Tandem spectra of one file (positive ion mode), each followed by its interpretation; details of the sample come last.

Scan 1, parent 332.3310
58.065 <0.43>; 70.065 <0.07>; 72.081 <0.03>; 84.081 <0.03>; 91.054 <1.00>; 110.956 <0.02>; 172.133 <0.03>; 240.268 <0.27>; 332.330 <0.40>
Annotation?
Composition C23H42N+; not identified further. Likely class: Benzene and substituted derivatives. RT = 12.5 min Collision energy 50.
Fragment ions: 58.065 = C3H8N+; 70.065 = C4H8N+; 91.054 = C7H7+; 240.268 = C16H34N+ (C7H8 lost); 332.330 = C23H42N+ precursor

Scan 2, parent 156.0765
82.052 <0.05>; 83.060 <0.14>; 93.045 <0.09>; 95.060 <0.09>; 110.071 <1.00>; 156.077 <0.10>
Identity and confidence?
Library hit: histidine; C6H9N3O2; [M+H]+; NC(Cc1cnc[nH]1)C(=O)O. Compound class: Organic acids and derivatives / Carboxylic acids and derivatives. RT = 12.5 min Collision energy 50.
Fragment ions: 83.060 = C4H7N2+ (C2H3NO2 lost); 93.045 = C5H5N2+ (CH5NO2 lost); 95.060 = C5H7N2+ (CH3NO2 lost); 110.071 = C5H8N3+ histidine immonium; 156.077 = C6H10N3O2+ precursor

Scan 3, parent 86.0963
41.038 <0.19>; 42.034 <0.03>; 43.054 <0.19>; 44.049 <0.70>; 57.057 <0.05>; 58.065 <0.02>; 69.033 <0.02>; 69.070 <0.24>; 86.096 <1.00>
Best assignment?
Composition C5H12N+; not identified further. Possibly formed in the source. RT = 12.5 min Collision energy 50.
Fragment ions: 41.038 = C3H5+ (C2H7N lost); 43.054 = C3H7+ (C2H5N lost); 44.049 = C2H6N+ (C3H6 lost); 69.070 = C5H9+ (NH3 lost); 86.096 = C5H12N+ precursor

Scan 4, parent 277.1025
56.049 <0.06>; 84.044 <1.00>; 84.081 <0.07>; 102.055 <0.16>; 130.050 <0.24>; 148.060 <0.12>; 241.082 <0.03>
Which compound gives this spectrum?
[M+H]+ of C10H16N2O7. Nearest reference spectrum .gamma.-Glutamyl-L-glutamic Acid, C(CC(=O)O)C(NC(=O)CCC(N)C(=O)O)C(=O)O; the fit is partial, so an isomer is as likely. Class: Organic acids and derivatives / Carboxylic acids and derivatives. RT = 12.5 min Collision energy 50.
Fragment ions: 56.049 = C3H6N+; 84.044 = C4H6NO+; 84.081 = C5H10N+; 102.055 = C4H8NO2+; 130.050 = C5H8NO3+; 148.060 = C5H10NO4+; 241.082 = C10H13N2O5+ (2 H2O lost)

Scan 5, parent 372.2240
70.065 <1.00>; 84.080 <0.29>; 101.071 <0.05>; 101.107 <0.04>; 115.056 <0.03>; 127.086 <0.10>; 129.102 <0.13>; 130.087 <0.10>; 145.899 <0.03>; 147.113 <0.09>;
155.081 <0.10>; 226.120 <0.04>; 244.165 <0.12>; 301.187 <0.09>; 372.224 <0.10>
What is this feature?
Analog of PyroGlu-Pro-Lys (NCCCCC(NC(=O)C1CCCN1C(=O)C1CCC(=O)N1)C(=O)O); mass difference +17.0265, +H3N. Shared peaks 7, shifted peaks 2. That gives C16H30N5O5+. Suggests ammonia added, most simply the ammonium adduct of the same compound. Treat the relationship as a lead only. RT = 12.5 min Collision energy 50.
Fragment ions: 70.065 = C4H8N+; 84.080 = C5H10N+; 101.071 = C4H9N2O+; 101.107 = C5H13N2+; 129.102 = C6H13N2O+; 130.087 = C6H12NO2+; 147.113 = C6H15N2O2+; 244.165 = C11H22N3O3+; 372.224 = C16H30N5O5+ precursor

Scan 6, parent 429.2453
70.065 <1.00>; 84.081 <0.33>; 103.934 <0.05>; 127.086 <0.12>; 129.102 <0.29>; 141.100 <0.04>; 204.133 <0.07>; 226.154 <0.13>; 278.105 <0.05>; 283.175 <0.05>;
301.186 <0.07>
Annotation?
C18H33N6O6+; most likely C18H32N6O6 as [M+H]+. No structure assigned. Likely class: Polypeptides. RT = 12.5 min Collision energy 50.
Fragment ions: 70.065 = C4H8N+; 84.081 = C5H10N+; 127.086 = C6H11N2O+; 129.102 = C6H13N2O+; 204.133 = C8H18N3O3+; 226.154 = C11H20N3O2+; 301.186 = C13H25N4O4+

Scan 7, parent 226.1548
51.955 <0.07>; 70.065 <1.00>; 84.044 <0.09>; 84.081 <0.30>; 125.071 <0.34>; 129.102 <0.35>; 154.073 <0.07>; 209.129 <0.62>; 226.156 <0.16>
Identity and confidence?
Composition C11H20N3O2+; not identified further. Likely class: Carboxylic acids and derivatives. RT = 12.5 min Collision energy 50.
Fragment ions: 70.065 = C4H8N+; 84.044 = C4H6NO+; 84.081 = C5H10N+; 125.071 = C6H9N2O+; 129.102 = C6H13N2O+ (C5H7NO lost); 209.129 = C11H17N2O2+ (NH3 lost); 226.156 = C11H20N3O2+ precursor

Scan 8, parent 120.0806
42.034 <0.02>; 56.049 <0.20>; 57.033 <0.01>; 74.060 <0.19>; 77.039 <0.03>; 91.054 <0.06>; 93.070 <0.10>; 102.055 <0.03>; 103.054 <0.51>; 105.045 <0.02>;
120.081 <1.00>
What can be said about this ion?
Composition C8H10N+; not identified further. Possibly formed in the source. RT = 12.5 min Collision energy 50.
Fragment ions: 56.049 = C3H6N+ (C5H4 lost); 77.039 = C6H5+ (C2H5N lost); 91.054 = C7H7+ (CH3N lost); 93.070 = C7H9+ (HCN lost); 103.054 = C8H7+ (NH3 lost); 120.081 = C8H10N+ precursor

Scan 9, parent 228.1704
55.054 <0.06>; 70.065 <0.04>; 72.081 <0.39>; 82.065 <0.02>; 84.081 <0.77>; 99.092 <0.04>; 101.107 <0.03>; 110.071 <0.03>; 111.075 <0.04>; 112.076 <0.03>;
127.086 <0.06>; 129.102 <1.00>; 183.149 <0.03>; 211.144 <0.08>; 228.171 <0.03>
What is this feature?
Composition C11H22N3O2+; not identified further. Likely class: Carboxylic acids and derivatives. RT = 12.5 min Collision energy 50.
Fragment ions: 55.054 = C4H7+; 70.065 = C4H8N+; 72.081 = C4H10N+; 84.081 = C5H10N+; 99.092 = C5H11N2+; 127.086 = C6H11N2O+; 129.102 = C6H13N2O+ (C5H9NO lost); 211.144 = C11H19N2O2+ (NH3 lost); 228.171 = C11H22N3O2+ precursor

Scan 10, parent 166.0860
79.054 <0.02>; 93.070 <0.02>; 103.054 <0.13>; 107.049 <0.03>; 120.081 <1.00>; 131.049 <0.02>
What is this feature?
[M+H]+, C9H11NO2, NC(Cc1ccccc1)C(=O)O, Phenylalanine [level 2]. Class: Carboxylic acids and derivatives. RT = 12.5 min Collision energy 50.
Fragment ions: 79.054 = C6H7+ (C3H5NO2 lost); 93.070 = C7H9+ (C2H3NO2 lost); 103.054 = C8H7+ (CH5NO2 lost); 107.049 = C7H7O+ (C2H5NO lost); 120.081 = C8H10N+ (CH2O2 lost); 131.049 = C9H7O+ (H2O + NH3 lost)

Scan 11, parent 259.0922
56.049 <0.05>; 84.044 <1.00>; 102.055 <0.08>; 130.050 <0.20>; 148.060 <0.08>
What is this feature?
Composition C10H15N2O6+; not identified further. Likely class: Carboxylic acids and derivatives. RT = 12.5 min Collision energy 50.
Fragment ions: 56.049 = C3H6N+; 84.044 = C4H6NO+; 102.055 = C4H8NO2+; 130.050 = C5H8NO3+; 148.060 = C5H10NO4+

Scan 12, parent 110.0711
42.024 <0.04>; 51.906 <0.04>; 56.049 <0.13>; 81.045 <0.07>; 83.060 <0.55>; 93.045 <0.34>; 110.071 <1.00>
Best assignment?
Composition C5H8N3+; not identified further. Possibly formed in the source. RT = 12.5 min Collision energy 50.
Fragment ions: 56.049 = C3H6N+ (C2H2N2 lost); 81.045 = C4H5N2+ (CH3N lost); 83.060 = C4H7N2+ (HCN lost); 93.045 = C5H5N2+ (NH3 lost); 110.071 = C5H8N3+ precursor

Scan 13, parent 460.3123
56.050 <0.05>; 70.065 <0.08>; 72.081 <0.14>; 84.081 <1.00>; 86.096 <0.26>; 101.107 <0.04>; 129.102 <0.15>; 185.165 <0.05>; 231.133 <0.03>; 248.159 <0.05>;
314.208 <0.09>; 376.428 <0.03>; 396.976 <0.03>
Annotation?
C21H42N5O6+; most likely C21H41N5O6 as [M+H]+. No structure assigned. Likely class: Polypeptides. RT = 12.5 min Collision energy 50.
Fragment ions: 56.050 = C3H6N+; 70.065 = C4H8N+; 72.081 = C4H10N+; 84.081 = C5H10N+; 86.096 = C5H12N+; 129.102 = C6H13N2O+; 185.165 = C10H21N2O+; 314.208 = C15H28N3O4+

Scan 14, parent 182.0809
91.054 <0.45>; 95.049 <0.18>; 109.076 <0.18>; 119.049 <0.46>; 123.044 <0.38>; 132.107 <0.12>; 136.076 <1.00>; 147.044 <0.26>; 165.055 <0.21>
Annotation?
[M+H]+, C9H11NO3, NC(Cc1ccc(O)cc1)C(=O)O, Tyrosine [level 2] Isomers are not excluded. Class: Carboxylic acids and derivatives. RT = 12.4 min Collision energy 50.
Fragment ions: 91.054 = C7H7+ (C2H5NO3 lost); 95.049 = C6H7O+ (C3H5NO2 lost); 119.049 = C8H7O+ (CH5NO2 lost); 123.044 = C7H7O2+ (C2H5NO lost); 136.076 = C8H10NO+ (CH2O2 lost); 147.044 = C9H7O2+ (H2O + NH3 lost); 165.055 = C9H9O3+ (NH3 lost)

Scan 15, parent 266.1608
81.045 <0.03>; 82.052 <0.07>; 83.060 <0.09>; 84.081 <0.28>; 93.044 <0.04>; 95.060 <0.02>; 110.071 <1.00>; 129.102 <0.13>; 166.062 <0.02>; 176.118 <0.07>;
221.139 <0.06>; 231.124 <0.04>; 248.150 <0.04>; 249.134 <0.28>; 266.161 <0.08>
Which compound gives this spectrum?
Composition C12H20N5O2+; not identified further. Likely class: Carboxylic acids and derivatives. RT = 12.5 min Collision energy 50.
Fragment ions: 83.060 = C4H7N2+; 84.081 = C5H10N+; 110.071 = C5H8N3+; 129.102 = C6H13N2O+; 176.118 = C10H14N3+ (C2H6N2O2 lost); 248.150 = C12H18N5O+ (H2O lost); 249.134 = C12H17N4O2+ (NH3 lost); 266.161 = C12H20N5O2+ precursor

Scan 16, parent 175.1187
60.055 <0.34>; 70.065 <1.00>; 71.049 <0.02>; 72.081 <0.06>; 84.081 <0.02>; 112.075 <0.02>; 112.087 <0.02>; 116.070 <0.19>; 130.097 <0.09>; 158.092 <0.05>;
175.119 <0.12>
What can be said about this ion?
[M+H]+, C6H14N4O2, N=C(N)NCCCC(N)C(=O)O, Arginine [level 2] Stereochemistry is not determined. Class: Organic acids and derivatives > Carboxylic acids and derivatives. RT = 12.5 min Collision energy 50.
Fragment ions: 70.065 = C4H8N+; 71.049 = C4H7O+; 72.081 = C4H10N+; 112.087 = C5H10N3+ (CH5NO2 lost); 116.070 = C5H10NO2+ (CH5N3 lost); 130.097 = C5H12N3O+ (CH3NO lost); 158.092 = C6H12N3O2+ (NH3 lost); 175.119 = C6H15N4O2+ precursor

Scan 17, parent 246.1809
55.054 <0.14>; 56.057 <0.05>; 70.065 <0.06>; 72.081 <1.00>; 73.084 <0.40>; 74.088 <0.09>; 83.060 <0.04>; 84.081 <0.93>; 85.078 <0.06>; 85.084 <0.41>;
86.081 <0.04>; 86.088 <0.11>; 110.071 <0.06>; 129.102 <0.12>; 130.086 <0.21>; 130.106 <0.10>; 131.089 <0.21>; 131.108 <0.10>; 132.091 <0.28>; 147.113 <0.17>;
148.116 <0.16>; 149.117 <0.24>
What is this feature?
C11H24N3O3+; most likely C11H23N3O3 as [M+H]+. No structure assigned. Likely class: Carboxylic acids and derivatives. RT = 12.5 min Collision energy 50.
Possible structures for C11H23N3O3 [M+H]+ (probability): Valyllysine, CC(C)C(N)C(=O)NC(CCCCN)C(=O)O (48%); something else (52%)
Fragment ions: 55.054 = C4H7+; 70.065 = C4H8N+; 72.081 = C4H10N+; 84.081 = C5H10N+; 110.071 = C5H8N3+; 129.102 = C6H13N2O+; 130.086 = C6H12NO2+; 147.113 = C6H15N2O2+ (C5H9NO lost); 149.117 = C7H17O3+ (C4H7N3 lost)

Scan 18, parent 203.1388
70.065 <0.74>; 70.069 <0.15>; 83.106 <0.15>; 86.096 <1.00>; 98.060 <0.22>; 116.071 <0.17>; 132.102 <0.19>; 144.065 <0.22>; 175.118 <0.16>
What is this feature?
Composition C9H19N2O3+; not identified further. Likely class: Carboxylic acids and derivatives. RT = 12.5 min Collision energy 50.
Fragment ions: 70.065 = C4H8N+; 86.096 = C5H12N+; 98.060 = C5H8NO+; 116.071 = C5H10NO2+ (C4H9NO lost); 132.102 = C6H14NO2+ (C3H5NO lost); 144.065 = C6H10NO3+ (C3H9N lost)

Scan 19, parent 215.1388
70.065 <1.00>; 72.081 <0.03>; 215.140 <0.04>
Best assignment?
C10H18N2O3, [M+H]+: H-Pro-Val-OH or an isomer (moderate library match). CC(C)C(NC(=O)C1CCCN1)C(=O)O. (Carboxylic acids and derivatives). RT = 12.5 min Collision energy 50.
Fragment ions: 70.065 = C4H8N+; 72.081 = C4H10N+; 215.140 = C10H19N2O3+ precursor

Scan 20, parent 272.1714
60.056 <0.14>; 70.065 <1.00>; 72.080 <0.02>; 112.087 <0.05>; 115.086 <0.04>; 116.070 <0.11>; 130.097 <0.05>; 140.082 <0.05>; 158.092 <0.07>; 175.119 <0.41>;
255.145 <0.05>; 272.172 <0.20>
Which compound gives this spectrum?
C11H22N5O3+; most likely C11H21N5O3 as [M+H]+. No structure assigned. Likely class: Carboxylic acids and derivatives. RT = 12.5 min Collision energy 50.
Possible structures for C11H21N5O3 [M+H]+ (probability): NC(N)=NCCCC(N)C(=O)N1CCCC1C(=O)O (40%); Prolylarginine, N=C(N)NCCCC(NC(=O)C1CCCN1)C(=O)O (7%); something else (53%)
Fragment ions: 70.065 = C4H8N+; 112.087 = C5H10N3+; 115.086 = C5H11N2O+; 116.070 = C5H10NO2+; 130.097 = C5H12N3O+; 140.082 = C6H10N3O+; 158.092 = C6H12N3O2+; 175.119 = C6H15N4O2+ (C5H7NO lost); 255.145 = C11H19N4O3+ (NH3 lost); 272.172 = C11H22N5O3+ precursor

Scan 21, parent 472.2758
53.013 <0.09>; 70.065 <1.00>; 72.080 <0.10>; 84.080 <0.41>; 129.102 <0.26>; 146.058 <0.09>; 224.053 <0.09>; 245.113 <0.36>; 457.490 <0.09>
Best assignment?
C21H38N5O7+; most likely C21H37N5O7 as [M+H]+. No structure assigned. RT = 12.4 min Collision energy 50.
Possible structures for C21H37N5O7 [M+H]+ (probability): CC(C)C(NC(=O)C(N)CCCCN)C(=O)N1CCCC1C(=O)NC(CCC(=O)O)C(=O)O (in silico) (20%); something else (80%)
Fragment ions: 53.013 = C2HN2+; 70.065 = C4H8N+; 72.080 = C4H10N+; 84.080 = C5H10N+; 129.102 = C6H13N2O+; 245.113 = C10H17N2O5+

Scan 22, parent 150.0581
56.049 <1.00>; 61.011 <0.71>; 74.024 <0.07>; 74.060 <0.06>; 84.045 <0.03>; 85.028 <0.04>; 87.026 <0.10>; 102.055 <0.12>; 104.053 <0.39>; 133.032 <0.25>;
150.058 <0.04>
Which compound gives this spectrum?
C5H11NO2S, seen as [M+H]+. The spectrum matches Methionine, CSCCC(N)C(=O)O (MSI level 2). No standard was run, so an isomer is possible. Belongs to Carboxylic acids and derivatives. RT = 12.5 min Collision energy 50.
Fragment ions: 56.049 = C3H6N+ (C2H6O2S lost); 61.011 = C2H5S+ (C3H7NO2 lost); 74.024 = C2H4NO2+ (C3H8S lost); 74.060 = C3H8NO+ (C2H4OS lost); 84.045 = C4H6NO+ (CH6OS lost); 85.028 = C4H5O2+ (CH7NS lost); 87.026 = C4H7S+ (CH5NO2 lost); 102.055 = C4H8NO2+ (CH4S lost); 104.053 = C4H10NS+ (CH2O2 lost); 133.032 = C5H9O2S+ (NH3 lost); 150.058 = C5H12NO2S+ precursor

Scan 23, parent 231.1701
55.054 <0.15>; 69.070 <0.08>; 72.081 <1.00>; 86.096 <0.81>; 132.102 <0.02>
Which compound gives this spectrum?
[M+H]+, C11H22N2O3, CCC(C)C(NC(=O)C(N)C(C)C)C(=O)O, ValylIsoleucine [level 2] A positional isomer or stereoisomer could give the same spectrum. Belongs to Carboxylic acids and derivatives. RT = 12.5 min Collision energy 50.
Fragment ions: 55.054 = C4H7+; 72.081 = C4H10N+; 86.096 = C5H12N+; 132.102 = C6H14NO2+ (C5H9NO lost)

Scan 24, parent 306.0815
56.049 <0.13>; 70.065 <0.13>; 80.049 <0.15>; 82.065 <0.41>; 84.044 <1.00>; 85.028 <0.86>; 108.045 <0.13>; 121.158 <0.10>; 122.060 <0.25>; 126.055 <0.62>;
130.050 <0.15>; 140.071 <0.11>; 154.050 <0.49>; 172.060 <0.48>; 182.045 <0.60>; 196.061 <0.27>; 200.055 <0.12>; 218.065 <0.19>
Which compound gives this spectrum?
C11H16NO9+; most likely C11H15NO9 as [M+H]+. No structure assigned. Likely class: Carboxylic acids and derivatives. RT = 12.5 min Collision energy 50.
Fragment ions: 56.049 = C3H6N+; 70.065 = C4H8N+; 80.049 = C5H6N+; 82.065 = C5H8N+; 84.044 = C4H6NO+; 85.028 = C4H5O2+; 108.045 = C6H6NO+; 122.060 = C7H8NO+; 126.055 = C6H8NO2+; 130.050 = C5H8NO3+; 140.071 = C7H10NO2+; 154.050 = C7H8NO3+; 172.060 = C7H10NO4+; 182.045 = C8H8NO4+; 196.061 = C9H10NO4+; 200.055 = C8H10NO5+; 218.065 = C8H12NO6+ (C3H4O3 lost)

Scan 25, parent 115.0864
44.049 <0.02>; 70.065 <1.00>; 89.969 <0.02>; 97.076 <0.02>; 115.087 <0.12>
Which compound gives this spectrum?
Composition C5H11N2O+; not identified further. Likely class: Carboxylic acids and derivatives. Possibly formed in the source. RT = 12.5 min Collision energy 50.
Fragment ions: 70.065 = C4H8N+ (CH3NO lost); 115.087 = C5H11N2O+ precursor

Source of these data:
Sample origin: Escherichia coli
Acquired on: Thermo Orbitrap Exploris 240
Time: 2 h
Strain: clinical isolate
Material: culture supernatant
Treatment: untreated growth control
Sample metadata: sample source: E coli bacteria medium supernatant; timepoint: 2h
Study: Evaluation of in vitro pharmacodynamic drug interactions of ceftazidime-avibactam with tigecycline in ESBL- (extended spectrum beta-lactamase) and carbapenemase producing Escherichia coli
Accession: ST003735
